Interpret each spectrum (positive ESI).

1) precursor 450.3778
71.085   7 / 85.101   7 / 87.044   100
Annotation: Ion C24H52NO6+, likely [M+NH4]+ of C24H48O6; structure open. Estimated probability 0.98. RT = 10.9 min.
Candidates for C24H48O6 [M+NH4]+, with the chance of each: CCCCCCCCCCCCCCOCCOCCOCCOCCOC(C)=O (in silico) 16% | not listed 84%
Peak assignments: 71.085 = C5H11+ | 85.101 = C6H13+ | 87.044 = C4H7O2+

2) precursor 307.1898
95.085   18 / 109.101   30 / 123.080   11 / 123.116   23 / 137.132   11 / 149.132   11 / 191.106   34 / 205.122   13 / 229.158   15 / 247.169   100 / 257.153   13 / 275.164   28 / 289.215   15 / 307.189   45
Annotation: Ion formula C18H27O4+; adduct and structure open. Estimated probability 0.99. RT = 9.3 min.
Peak assignments: 95.085 = C7H11+ | 109.101 = C8H13+ (loss of C10H14O4) | 123.080 = C8H11O+ (loss of C10H16O3) | 123.116 = C9H15+ (loss of C9H12O4) | 137.132 = C10H17+ (loss of C8H10O4) | 149.132 = C11H17+ (loss of C7H10O4) | 191.106 = C12H15O2+ (loss of C6H12O2) | 205.122 = C13H17O2+ (loss of C5H10O2) | 229.158 = C16H21O+ (loss of C2H6O3) | 247.169 = C16H23O2+ (loss of C2H4O2) | 257.153 = C17H21O2+ (loss of CH6O2) | 275.164 = C17H23O3+ (loss of CH4O) | 307.189 = precursor

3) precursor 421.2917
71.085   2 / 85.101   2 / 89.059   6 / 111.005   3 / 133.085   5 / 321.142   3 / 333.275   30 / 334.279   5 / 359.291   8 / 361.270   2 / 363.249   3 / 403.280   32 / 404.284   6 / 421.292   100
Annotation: Ion C23H42NaO5+, likely [M+Na]+ of C23H42O5; structure open. Estimated probability 1.00. RT = 10.2 min.
Peak assignments: 71.085 = C5H11+ | 85.101 = C6H13+ | 111.005 = C3H4NaO3+ | 333.275 = C20H38NaO2+ (loss of C3H4O3) | 359.291 = C22H40NaO2+ (loss of CH2O3) | 361.270 = C21H38NaO3+ (loss of C2H4O2) | 363.249 = C20H36NaO4+ (loss of C3H6O) | 403.280 = C23H40NaO4+ (loss of H2O) | 421.292 = precursor

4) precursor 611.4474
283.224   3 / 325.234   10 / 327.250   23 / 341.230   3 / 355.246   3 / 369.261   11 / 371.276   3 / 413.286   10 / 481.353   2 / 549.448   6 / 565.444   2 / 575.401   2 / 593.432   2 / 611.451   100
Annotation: No confident match or formula. RT = 11.2 min

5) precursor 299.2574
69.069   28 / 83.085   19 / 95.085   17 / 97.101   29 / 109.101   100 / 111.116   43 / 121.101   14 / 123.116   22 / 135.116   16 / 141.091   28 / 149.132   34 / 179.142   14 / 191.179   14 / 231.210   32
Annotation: Ion C18H35O3+, likely [M+H]+ of C18H34O3; structure open. Estimated probability 0.86. RT = 10.2 min.
Peak assignments: 69.069 = C5H9+ | 83.085 = C6H11+ | 95.085 = C7H11+ | 97.101 = C7H13+ | 109.101 = C8H13+ (loss of C10H22O3) | 111.116 = C8H15+ (loss of C10H20O3) | 121.101 = C9H13+ (loss of C9H22O3) | 123.116 = C9H15+ (loss of C9H20O3) | 135.116 = C10H15+ (loss of C8H20O3) | 141.091 = C8H13O2+ (loss of C10H22O) | 149.132 = C11H17+ (loss of C7H18O3) | 231.210 = C17H27+ (loss of CH8O3)

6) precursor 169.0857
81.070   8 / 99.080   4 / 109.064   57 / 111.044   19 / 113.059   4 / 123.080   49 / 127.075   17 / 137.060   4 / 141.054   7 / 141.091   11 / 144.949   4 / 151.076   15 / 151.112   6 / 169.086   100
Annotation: Ion C9H13O3+, likely [M+H]+ of C9H12O3; structure open. Estimated probability 0.84. RT = 14.9 min.
Candidates for C9H12O3 [M+H]+, with the chance of each: 3-methyl-2-(3-oxobutyl)-2H-furan-5-one, CC(=O)CCC1OC(=O)C=C1C 11% | 3,5-dimethyl-5-(2-oxopropyl)furan-2-one, CC(=O)CC1(C)C=C(C)C(=O)O1 4% | 8-oxaspiro[4.5]decane-7,9-dione, O=C1CC2(CCCC2)CC(=O)O1 3% | not listed 82%
Peak assignments: 81.070 = C6H9+ (loss of C3H4O3) | 99.080 = C6H11O+ (loss of C3H2O2) | 109.064 = C7H9O+ (loss of C2H4O2) | 111.044 = C6H7O2+ (loss of C3H6O) | 113.059 = C6H9O2+ (loss of C3H4O) | 123.080 = C8H11O+ (loss of CH2O2) | 127.075 = C7H11O2+ (loss of C2H2O) | 137.060 = C8H9O2+ (loss of CH4O) | 141.054 = C7H9O3+ (loss of C2H4) | 141.091 = C8H13O2+ (loss of CO) | 169.086 = precursor

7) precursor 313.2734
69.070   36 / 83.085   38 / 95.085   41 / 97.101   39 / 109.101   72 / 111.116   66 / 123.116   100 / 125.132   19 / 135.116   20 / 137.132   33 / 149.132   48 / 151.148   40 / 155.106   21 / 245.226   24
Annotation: Ion formula C19H37O3+; adduct and structure open. Estimated probability 1.00. RT = 10.5 min.
Peak assignments: 69.070 = C5H9+ | 83.085 = C6H11+ | 95.085 = C7H11+ | 97.101 = C7H13+ | 109.101 = C8H13+ | 111.116 = C8H15+ | 123.116 = C9H15+ (loss of C10H22O3) | 125.132 = C9H17+ (loss of C10H20O3) | 135.116 = C10H15+ (loss of C9H22O3) | 137.132 = C10H17+ (loss of C9H20O3) | 149.132 = C11H17+ (loss of C8H20O3) | 151.148 = C11H19+ (loss of C8H18O3) | 155.106 = C9H15O2+ (loss of C10H22O) | 245.226 = C18H29+ (loss of CH8O3)

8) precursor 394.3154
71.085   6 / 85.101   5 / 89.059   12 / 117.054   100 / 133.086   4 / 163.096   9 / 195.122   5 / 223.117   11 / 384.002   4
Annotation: Ion C20H44NO6+, likely [M+NH4]+ of C20H40O6; structure open. Estimated probability 0.96. RT = 10.4 min.
Candidates for C20H40O6 [M+NH4]+, with the chance of each: CCCCCCCCCCCOCCOCCOCCOCC(=O)OC (in silico) 12% | not listed 88%
Peak assignments: 71.085 = C5H11+ | 85.101 = C6H13+ | 89.059 = C4H9O2+ | 117.054 = C5H9O3+ | 133.086 = C6H13O3+ | 163.096 = C7H15O4+ | 195.122 = C8H19O5+ (loss of C12H25NO) | 223.117 = C9H19O6+ (loss of C11H25N)

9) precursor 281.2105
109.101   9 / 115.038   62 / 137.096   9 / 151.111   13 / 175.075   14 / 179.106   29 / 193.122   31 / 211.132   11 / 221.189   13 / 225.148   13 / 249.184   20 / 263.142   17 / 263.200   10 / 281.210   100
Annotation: Ion formula C17H29O3+; adduct and structure open. Estimated probability 0.96. RT = 9.4 min.
Peak assignments: 109.101 = C8H13+ (loss of C9H16O3) | 115.038 = C5H7O3+ (loss of C12H22) | 137.096 = C9H13O+ (loss of C8H16O2) | 151.111 = C10H15O+ (loss of C7H14O2) | 179.106 = C11H15O2+ (loss of C6H14O) | 193.122 = C12H17O2+ (loss of C5H12O) | 211.132 = C12H19O3+ (loss of C5H10) | 221.189 = C15H25O+ (loss of C2H4O2) | 225.148 = C13H21O3+ (loss of C4H8) | 249.184 = C16H25O2+ (loss of CH4O) | 263.200 = C17H27O2+ (loss of H2O) | 281.210 = precursor

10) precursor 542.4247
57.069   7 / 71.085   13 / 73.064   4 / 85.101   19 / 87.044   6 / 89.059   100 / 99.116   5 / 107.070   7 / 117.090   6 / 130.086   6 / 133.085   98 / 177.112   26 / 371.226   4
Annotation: Ion formula C27H60NO9+; adduct and structure open. Estimated probability 0.99. RT = 9.9 min.
Peak assignments: 57.069 = C4H9+ | 71.085 = C5H11+ | 73.064 = C4H9O+ | 85.101 = C6H13+ | 87.044 = C4H7O2+ | 89.059 = C4H9O2+ | 99.116 = C7H15+ | 107.070 = C4H11O3+ | 117.090 = C6H13O2+ | 133.085 = C6H13O3+ | 177.112 = C8H17O4+ | 371.226 = C16H35O9+ (loss of C11H25N)

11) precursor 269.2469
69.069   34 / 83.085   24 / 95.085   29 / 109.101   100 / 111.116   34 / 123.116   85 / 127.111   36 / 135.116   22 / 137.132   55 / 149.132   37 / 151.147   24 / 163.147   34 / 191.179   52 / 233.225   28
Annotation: Ion C17H33O2+, likely [M+H]+ of C17H32O2; structure open. Estimated probability 0.85. RT = 9.8 min.
Candidates for C17H32O2 [M+H]+, with the chance of each: CC(O)CC1C(C)(O)CCC2C(C)(C)CCCC21C 16% | not listed 84%
Peak assignments: 69.069 = C5H9+ | 83.085 = C6H11+ (loss of C11H22O2) | 95.085 = C7H11+ (loss of C10H22O2) | 109.101 = C8H13+ (loss of C9H20O2) | 111.116 = C8H15+ (loss of C9H18O2) | 123.116 = C9H15+ (loss of C8H18O2) | 127.111 = C8H15O+ (loss of C9H18O) | 135.116 = C10H15+ (loss of C7H18O2) | 137.132 = C10H17+ (loss of C7H16O2) | 151.147 = C11H19+ (loss of C6H14O2) | 191.179 = C14H23+ (loss of C3H10O2) | 233.225 = C17H29+ (loss of 2 H2O)

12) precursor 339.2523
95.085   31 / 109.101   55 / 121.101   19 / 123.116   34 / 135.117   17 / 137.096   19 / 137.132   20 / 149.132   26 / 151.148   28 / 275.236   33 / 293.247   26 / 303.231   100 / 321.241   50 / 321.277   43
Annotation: Ion formula C20H35O4+; adduct and structure open. Estimated probability 1.00. RT = 9.3 min.
Peak assignments: 95.085 = C7H11+ | 109.101 = C8H13+ | 121.101 = C9H13+ | 123.116 = C9H15+ | 135.117 = C10H15+ | 137.096 = C9H13O+ | 137.132 = C10H17+ | 149.132 = C11H17+ (loss of C9H18O4) | 151.148 = C11H19+ (loss of C9H16O4) | 275.236 = C19H31O+ (loss of CH2O2 + H2O) | 293.247 = C19H33O2+ (loss of CH2O2) | 303.231 = C20H31O2+ (loss of 2 H2O) | 321.241 = C20H33O3+ (loss of H2O)

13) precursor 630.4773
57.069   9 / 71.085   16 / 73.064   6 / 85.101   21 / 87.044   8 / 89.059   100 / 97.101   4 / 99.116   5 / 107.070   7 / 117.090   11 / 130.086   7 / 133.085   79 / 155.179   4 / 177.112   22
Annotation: Ion formula C31H68NO11+; adduct and structure open. Estimated probability 1.00. RT = 9.8 min.
Peak assignments: 57.069 = C4H9+ | 71.085 = C5H11+ | 73.064 = C4H9O+ | 85.101 = C6H13+ | 87.044 = C4H7O2+ | 89.059 = C4H9O2+ | 97.101 = C7H13+ | 99.116 = C7H15+ | 107.070 = C4H11O3+ | 117.090 = C6H13O2+ | 133.085 = C6H13O3+ | 155.179 = C11H23+ | 177.112 = C8H17O4+

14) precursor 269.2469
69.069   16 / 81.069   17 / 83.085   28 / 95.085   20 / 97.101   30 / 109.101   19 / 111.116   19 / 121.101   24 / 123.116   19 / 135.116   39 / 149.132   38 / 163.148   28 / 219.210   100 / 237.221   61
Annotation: Ion formula C17H33O2+; adduct and structure open. Estimated probability 1.00. RT = 10.2 min.
Candidates for C17H34O3 [M+H-H2O]+, with the chance of each: methyl 7-hydroxyhexadecanoate, CCCCCCCCCC(O)CCCCCC(=O)OC 7% | methyl 10-hydroxyhexadecanoate, CCCCCCC(O)CCCCCCCCC(=O)OC 7% | methyl 8-hydroxyhexadecanoate, CCCCCCCCC(O)CCCCCCC(=O)OC 6% | methyl 6-hydroxyhexadecanoate, CCCCCCCCCCC(O)CCCCC(=O)OC 5% | methyl 9-hydroxyhexadecanoate, CCCCCCCC(O)CCCCCCCC(=O)OC 3% | not listed 72%
Peak assignments: 69.069 = C5H9+ | 81.069 = C6H9+ (loss of C11H24O2) | 83.085 = C6H11+ (loss of C11H22O2) | 95.085 = C7H11+ (loss of C10H22O2) | 97.101 = C7H13+ (loss of C10H20O2) | 109.101 = C8H13+ (loss of C9H20O2) | 111.116 = C8H15+ (loss of C9H18O2) | 121.101 = C9H13+ (loss of C8H20O2) | 123.116 = C9H15+ (loss of C8H18O2) | 135.116 = C10H15+ (loss of C7H18O2) | 219.210 = C16H27+ (loss of CH6O2) | 237.221 = C16H29O+ (loss of CH4O)

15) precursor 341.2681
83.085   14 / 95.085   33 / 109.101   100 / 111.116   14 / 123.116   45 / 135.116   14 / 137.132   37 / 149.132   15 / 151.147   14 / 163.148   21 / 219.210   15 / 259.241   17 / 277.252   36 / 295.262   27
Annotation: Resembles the [M+H-H2O]+ spectrum of bempedoic acid (CC(C)(CCCCCC(O)CCCCCC(C)(C)C(=O)O)C(=O)O, m/z 327.2530); the precursor differs by +CH2. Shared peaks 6, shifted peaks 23. Ion formula C20H37O4+. Probably one more CH2 (methylated form or homolog); the site is not known. The link is tentative. RT = 9.4 min.
Peak assignments: 83.085 = C6H11+ | 95.085 = C7H11+ | 109.101 = C8H13+ | 111.116 = C8H15+ | 123.116 = C9H15+ | 135.116 = C10H15+ | 137.132 = C10H17+ | 149.132 = C11H17+ (loss of C9H20O4) | 151.147 = C11H19+ (loss of C9H18O4) | 163.148 = C12H19+ (loss of C8H18O4) | 259.241 = C19H31+ (loss of CH6O4) | 277.252 = C19H33O+ (loss of CH2O2 + H2O) | 295.262 = C19H35O2+ (loss of CH2O2)

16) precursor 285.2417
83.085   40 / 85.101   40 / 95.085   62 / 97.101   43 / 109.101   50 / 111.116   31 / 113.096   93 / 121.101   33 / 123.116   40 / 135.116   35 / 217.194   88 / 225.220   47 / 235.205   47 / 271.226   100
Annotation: Ion formula C17H33O3+; adduct and structure open. Estimated probability 1.00. RT = 10.4 min.
Peak assignments: 83.085 = C6H11+ | 85.101 = C6H13+ | 95.085 = C7H11+ (loss of C10H22O3) | 97.101 = C7H13+ (loss of C10H20O3) | 109.101 = C8H13+ (loss of C9H20O3) | 111.116 = C8H15+ (loss of C9H18O3) | 113.096 = C7H13O+ (loss of C10H20O2) | 121.101 = C9H13+ (loss of C8H20O3) | 123.116 = C9H15+ (loss of C8H18O3) | 135.116 = C10H15+ (loss of C7H18O3) | 217.194 = C16H25+ (loss of CH8O3) | 225.220 = C15H29O+ (loss of C2H4O2) | 235.205 = C16H27O+ (loss of CH6O2) | 271.226 = C16H31O3+ (loss of CH2)

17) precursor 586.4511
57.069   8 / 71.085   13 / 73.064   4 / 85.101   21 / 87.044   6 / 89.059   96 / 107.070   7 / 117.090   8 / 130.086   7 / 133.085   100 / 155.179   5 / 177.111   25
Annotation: Ion formula C29H64NO10+; adduct and structure open. Estimated probability 1.00. RT = 9.8 min.
Peak assignments: 57.069 = C4H9+ | 71.085 = C5H11+ | 73.064 = C4H9O+ | 85.101 = C6H13+ | 87.044 = C4H7O2+ | 89.059 = C4H9O2+ | 107.070 = C4H11O3+ | 117.090 = C6H13O2+ | 133.085 = C6H13O3+ | 155.179 = C11H23+ | 177.111 = C8H17O4+

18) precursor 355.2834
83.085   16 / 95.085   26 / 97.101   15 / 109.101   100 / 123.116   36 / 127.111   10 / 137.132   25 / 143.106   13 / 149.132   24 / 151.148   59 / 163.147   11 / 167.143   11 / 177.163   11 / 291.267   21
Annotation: Ion C21H39O4+, likely [M+H]+ of C21H38O4; structure open. Estimated probability 0.81. RT = 9.5 min.
Peak assignments: 83.085 = C6H11+ | 95.085 = C7H11+ | 97.101 = C7H13+ | 109.101 = C8H13+ | 123.116 = C9H15+ | 127.111 = C8H15O+ | 137.132 = C10H17+ | 143.106 = C8H15O2+ | 149.132 = C11H17+ | 151.148 = C11H19+ | 163.147 = C12H19+ (loss of C9H20O4) | 167.143 = C11H19O+ (loss of C10H20O3) | 177.163 = C13H21+ (loss of C8H18O4) | 291.267 = C20H35O+ (loss of CH2O2 + H2O)

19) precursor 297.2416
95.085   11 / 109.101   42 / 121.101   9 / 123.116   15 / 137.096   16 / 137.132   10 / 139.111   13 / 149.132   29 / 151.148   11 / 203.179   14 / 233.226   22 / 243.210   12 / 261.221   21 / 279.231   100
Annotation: Ion C18H33O3+, likely [M+H]+ of C18H32O3; structure open. Estimated probability 0.77. RT = 9.4 min.
Peak assignments: 95.085 = C7H11+ | 109.101 = C8H13+ (loss of C10H20O3) | 121.101 = C9H13+ (loss of C9H20O3) | 123.116 = C9H15+ (loss of C9H18O3) | 137.096 = C9H13O+ (loss of C9H20O2) | 137.132 = C10H17+ (loss of C8H16O3) | 139.111 = C9H15O+ (loss of C9H18O2) | 149.132 = C11H17+ (loss of C7H16O3) | 151.148 = C11H19+ (loss of C7H14O3) | 203.179 = C15H23+ (loss of C3H10O3) | 233.226 = C17H29+ (loss of CH2O2 + H2O) | 243.210 = C18H27+ (loss of 3 H2O) | 261.221 = C18H29O+ (loss of 2 H2O) | 279.231 = C18H31O2+ (loss of H2O)

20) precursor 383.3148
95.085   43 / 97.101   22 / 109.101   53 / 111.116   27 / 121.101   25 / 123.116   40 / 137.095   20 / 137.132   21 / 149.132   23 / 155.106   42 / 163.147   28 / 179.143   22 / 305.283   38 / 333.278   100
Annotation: Ion formula C23H43O4+; adduct and structure open. Estimated probability 0.97. RT = 10.7 min.
Peak assignments: 95.085 = C7H11+ | 97.101 = C7H13+ | 109.101 = C8H13+ | 111.116 = C8H15+ | 121.101 = C9H13+ | 123.116 = C9H15+ | 137.095 = C9H13O+ | 137.132 = C10H17+ | 149.132 = C11H17+ | 155.106 = C9H15O2+ | 163.147 = C12H19+ | 179.143 = C12H19O+ | 305.283 = C21H37O+ (loss of C2H6O3) | 333.278 = C22H37O2+ (loss of CH6O2)

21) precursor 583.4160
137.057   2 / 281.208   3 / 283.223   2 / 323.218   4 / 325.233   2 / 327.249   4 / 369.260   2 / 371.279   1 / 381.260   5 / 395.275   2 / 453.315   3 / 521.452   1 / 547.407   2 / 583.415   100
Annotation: Unknown. RT = 11.4 min

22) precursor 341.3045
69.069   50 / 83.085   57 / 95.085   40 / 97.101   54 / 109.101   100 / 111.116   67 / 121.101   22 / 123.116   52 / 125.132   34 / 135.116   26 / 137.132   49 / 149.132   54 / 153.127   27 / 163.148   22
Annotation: Level 3: related to the [M+H]+ ion of Methyl 12-hydroxyoctadecanoate, CCCCCCC(O)CCCCCCCCCCC(=O)OC, with +C2H2 (+26.0157 Da). (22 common, 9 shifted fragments) So [M+H]+ of C21H40O3. Treat the relationship as a lead only. RT = 10.8 min.
Peak assignments: 69.069 = C5H9+ | 83.085 = C6H11+ | 95.085 = C7H11+ | 97.101 = C7H13+ | 109.101 = C8H13+ | 111.116 = C8H15+ | 121.101 = C9H13+ | 123.116 = C9H15+ | 125.132 = C9H17+ | 135.116 = C10H15+ | 137.132 = C10H17+ | 149.132 = C11H17+ (loss of C10H24O3) | 153.127 = C10H17O+ (loss of C11H24O2) | 163.148 = C12H19+ (loss of C9H22O3)

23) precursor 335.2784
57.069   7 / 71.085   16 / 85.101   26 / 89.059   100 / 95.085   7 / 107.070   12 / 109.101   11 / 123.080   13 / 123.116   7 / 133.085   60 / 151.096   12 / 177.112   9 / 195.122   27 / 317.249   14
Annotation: Ion C18H39O5+, likely [M+H]+ of C18H38O5; structure open. Class: Organooxygen compounds. Estimated probability 0.94. RT = 9.5 min.
Candidates for C18H38O5 [M+H]+, with the chance of each: 2-[2-[2-(2-decoxyethoxy)ethoxy]ethoxy]ethanol, CCCCCCCCCCOCCOCCOCCOCCO 30% | 2-[2-[2-[2-(3-methylnonoxy)ethoxy]ethoxy]ethoxy]ethanol, CCCCCCC(C)CCOCCOCCOCCOCCO 7% | 2-[2-[2-[2-(8-methylnonoxy)ethoxy]ethoxy]ethoxy]ethanol, CC(C)CCCCCCCOCCOCCOCCOCCO 6% | 2-[2-[2-[2-(7-methylnonoxy)ethoxy]ethoxy]ethoxy]ethanol, CCC(C)CCCCCCOCCOCCOCCOCCO 3% | not listed 54%
Peak assignments: 57.069 = C4H9+ | 71.085 = C5H11+ | 85.101 = C6H13+ | 95.085 = C7H11+ | 107.070 = C4H11O3+ | 109.101 = C8H13+ | 123.080 = C8H11O+ | 123.116 = C9H15+ | 151.096 = C6H15O4+ (loss of C12H24O) | 195.122 = C8H19O5+ (loss of C10H20)

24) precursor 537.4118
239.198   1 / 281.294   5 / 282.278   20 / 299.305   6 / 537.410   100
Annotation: No annotation. RT = 12.1 min

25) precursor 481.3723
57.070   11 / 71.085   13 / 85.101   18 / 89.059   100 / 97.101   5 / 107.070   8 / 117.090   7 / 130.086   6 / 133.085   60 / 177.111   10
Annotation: Ion formula C25H53O8+; adduct and structure open. Estimated probability 0.98. RT = 9.9 min.
Peak assignments: 57.070 = C4H9+ | 71.085 = C5H11+ | 85.101 = C6H13+ | 89.059 = C4H9O2+ | 97.101 = C7H13+ | 107.070 = C4H11O3+ | 117.090 = C6H13O2+ | 133.085 = C6H13O3+ | 177.111 = C8H17O4+

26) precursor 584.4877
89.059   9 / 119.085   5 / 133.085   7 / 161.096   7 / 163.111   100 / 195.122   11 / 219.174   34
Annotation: The ion is best explained as C34H66NO6+. RT = 12.8 min.
Peak assignments: 119.085 = C9H11+ | 161.096 = C11H13O+ | 163.111 = C11H15O+ | 195.122 = C8H19O5+ | 219.174 = C15H23O+

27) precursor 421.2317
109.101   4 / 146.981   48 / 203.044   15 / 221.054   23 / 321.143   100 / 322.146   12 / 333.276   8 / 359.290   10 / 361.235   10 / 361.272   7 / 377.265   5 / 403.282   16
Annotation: C18H39O7P, [M+Na]+: Tri(butoxyethyl)phosphate or an isomer (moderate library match). C(CCC)OCCOP(=O)(OCCOCCCC)OCCOCCCC. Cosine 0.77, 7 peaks. RT = 9.6 min.
Peak assignments: 146.981 = C2H5NaO4P+ | 203.044 = C6H13NaO4P+ | 221.054 = C6H15NaO5P+ | 321.143 = C12H27NaO6P+ (loss of C6H12O)

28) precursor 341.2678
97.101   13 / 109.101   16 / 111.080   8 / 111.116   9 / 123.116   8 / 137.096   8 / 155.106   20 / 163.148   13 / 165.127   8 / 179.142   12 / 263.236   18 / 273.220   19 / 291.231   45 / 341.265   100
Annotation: Ion formula C20H37O4+; adduct and structure open. Estimated probability 1.00. RT = 10.1 min.
Peak assignments: 97.101 = C7H13+ | 109.101 = C8H13+ | 111.080 = C7H11O+ | 111.116 = C8H15+ | 123.116 = C9H15+ | 137.096 = C9H13O+ | 155.106 = C9H15O2+ (loss of C11H22O2) | 163.148 = C12H19+ (loss of C8H18O4) | 165.127 = C11H17O+ (loss of C9H20O3) | 179.142 = C12H19O+ (loss of C8H18O3) | 263.236 = C18H31O+ (loss of C2H6O3) | 273.220 = C19H29O+ (loss of CH8O3) | 291.231 = C19H31O2+ (loss of CH6O2) | 341.265 = precursor

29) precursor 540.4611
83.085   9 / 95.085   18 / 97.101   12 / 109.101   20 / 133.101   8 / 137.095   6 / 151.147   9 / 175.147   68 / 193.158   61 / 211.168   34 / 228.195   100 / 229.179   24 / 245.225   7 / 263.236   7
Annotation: Ion formula probably C32H62NO5+. Estimated probability 0.76. RT = 12.3 min.
Peak assignments: 83.085 = C6H11+ | 95.085 = C7H11+ | 97.101 = C7H13+ | 109.101 = C8H13+ | 133.101 = C10H13+ | 137.095 = C9H13O+ | 151.147 = C11H19+ | 175.147 = C13H19+ | 193.158 = C13H21O+ | 211.168 = C13H23O2+ | 228.195 = C13H26NO2+ | 229.179 = C13H25O3+ | 245.225 = C18H29+ | 263.236 = C18H31O+

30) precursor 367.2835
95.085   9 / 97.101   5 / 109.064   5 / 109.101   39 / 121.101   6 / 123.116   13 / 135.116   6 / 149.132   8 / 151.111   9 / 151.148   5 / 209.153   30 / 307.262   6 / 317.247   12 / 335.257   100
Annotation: Ion formula C22H39O4+; adduct and structure open. Estimated probability 0.98. RT = 10.4 min.
Peak assignments: 95.085 = C7H11+ | 97.101 = C7H13+ | 109.064 = C7H9O+ | 109.101 = C8H13+ | 121.101 = C9H13+ | 123.116 = C9H15+ | 135.116 = C10H15+ | 149.132 = C11H17+ | 151.111 = C10H15O+ | 151.148 = C11H19+ | 209.153 = C13H21O2+ (loss of C9H18O2) | 307.262 = C20H35O2+ (loss of C2H4O2) | 317.247 = C21H33O2+ (loss of CH6O2) | 335.257 = C21H35O3+ (loss of CH4O)

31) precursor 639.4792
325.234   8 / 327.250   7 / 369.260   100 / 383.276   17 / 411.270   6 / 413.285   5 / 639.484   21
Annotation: Not annotated. RT = 11.7 min

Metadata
Source given for the study: environmental samples
Acquired on: Q Exactive
Study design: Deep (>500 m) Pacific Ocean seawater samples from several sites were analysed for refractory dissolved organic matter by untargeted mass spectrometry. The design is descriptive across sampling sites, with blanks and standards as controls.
Run details: material: deep seawater dissolved organic matter; setting: GOSHIP cruise, Pacific, deep water (>500 m)
Project: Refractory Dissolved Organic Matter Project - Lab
Tags: dissolved organic matter
